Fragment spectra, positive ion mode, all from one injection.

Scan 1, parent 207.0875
137.0823 = 100 "C6H9N4+"
179.0930 = 43 "C8H11N4O+"
161.0821 = 34 "C8H9N4+"
165.1132 = 28
165.0768 = 22 "C7H9N4O+"
95.0603 = 19 "C5H7N2+"
163.0981 = 18 "C8H11N4+"
148.0868 = 18 "C8H10N3+"
124.0867 = 17 "C6H10N3+"
164.0927 = 9
120.0553 = 9 "C6H6N3+"
115.9640 = 9
122.0712 = 9 "C6H8N3+"
150.0661 = 8 "C7H8N3O+"
123.0794 = 7
123.0914 = 6 "C7H11N2+"
134.0715 = 6 "C7H8N3+"
83.0605 = 6 "C4H7N2+"
165.0894 = 6
164.1187 = 6
59.0609 = 6 "C2H7N2+"
123.0660 = 5 "C5H7N4+"
150.1028 = 4
70.0653 = 4
Which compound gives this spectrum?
Best ion formula, uncertain: C9H11N4O2+. RT = 236 s

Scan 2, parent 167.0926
125.0822 = 100 "C5H9N4+"
124.0869 = 36 "C6H10N3+"
167.0920 = 12 "C7H11N4O+ (precursor)"
150.1026 = 4
83.0605 = 4
109.0760 = 4
123.0748 = 3
107.0604 = 3
126.0863 = 2
122.0711 = 2
126.1026 = 2
59.0608 = 2
148.0868 = 2
111.0917 = 1
98.0712 = 1
What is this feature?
Ion C7H11N4O+, likely [M+H]+ of C7H10N4O; structure open. Class: Organonitrogen compounds. RT = 238 s.
Chance of each structure for C7H10N4O [M+H]+: CC(=O)Nc1nc(C)nc(C)n1 (in silico), p=0.06; CC(=O)Nc1nnc(C)c(C)n1 (in silico), p=0.05; N-[6-(methylamino)pyrimidin-4-yl]acetamide, CNc1cc(NC(C)=O)ncn1, p=0.04; none of these, p=0.85

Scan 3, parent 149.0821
67.0294 = 100 "C3H3N2+"
108.0683 = 15 "C6H8N2+•"
107.0603 = 11 "C6H7N2+"
149.0822 = 7 "C7H9N4+ (precursor)"
109.0763 = 6 "C6H9N2+"
66.0342 = 5 "C4H4N+"
108.0556 = 3
122.0713 = 2
68.0497 = 2
68.0328 = 2
85.0397 = 1
81.0450 = 1
Annotation?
The ion is C7H9N4+. RT = 238 s

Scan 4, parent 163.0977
122.0713 = 100 "C6H8N3+"
163.0977 = 71 "C8H11N4+ (precursor)"
54.0343 = 64 "C3H4N+"
82.0526 = 54
81.0448 = 53 "C4H5N2+"
136.0869 = 49 "C7H10N3+"
123.0792 = 36 "C6H9N3+•"
140.0817 = 20
80.0370 = 16 "C4H4N2+•"
121.0637 = 15 "C6H7N3+•"
95.0603 = 11 "C5H7N2+"
97.0760 = 7 "C5H9N2+"
98.0713 = 6 "C4H8N3+"
105.0334 = 5
120.0556 = 5 "C6H6N3+"
79.0291 = 4 "C4H3N2+"
68.0497 = 3
121.0759 = 2
107.0605 = 2
99.0552 = 2
56.0499 = 2
139.0737 = 2
67.0295 = 2
146.0712 = 2
137.0903 = 2
83.0606 = 1
105.0447 = 1
123.0553 = 1
What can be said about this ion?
The ion is C8H11N4+. RT = 239 s

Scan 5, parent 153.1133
112.0870 = 100 "C5H10N3+"
111.0793 = 56
110.0713 = 36 "C5H8N3+"
111.0914 = 33 "C6H11N2+"
153.1136 = 32 "C7H13N4+ (precursor)"
136.0868 = 27 "C7H10N3+"
95.0604 = 16 "C5H7N2+"
70.0654 = 13 "C4H8N+"
71.0606 = 13 "C3H7N2+"
83.0605 = 11 "C4H7N2+"
85.0760 = 9 "C4H9N2+"
109.0762 = 8 "C6H9N2+"
97.0761 = 8 "C5H9N2+"
122.0711 = 7 "C6H8N3+"
68.0498 = 6 "C4H6N+"
59.0608 = 5 "C2H7N2+"
124.0871 = 4
112.0359 = 4
67.0294 = 4
127.0503 = 4
113.0355 = 4
135.0914 = 3
94.0650 = 3
111.0551 = 3
69.0451 = 3
72.0811 = 3
56.0500 = 3
113.0708 = 3
What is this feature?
The ion is C7H13N4+. RT = 239 s

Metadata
MS platform: Q Exactive
Study design: Human samples (likely saliva cortisol series) collected at several times of day and profiled by untargeted LC-MS as part of a SEED project. The design supports comparing collection time points within the same subject.
Sample: method: C18 reversed-phase, positive mode, Q Exactive; run type: blank
Data set: SEED - - part 1 Jan 2018
Accession: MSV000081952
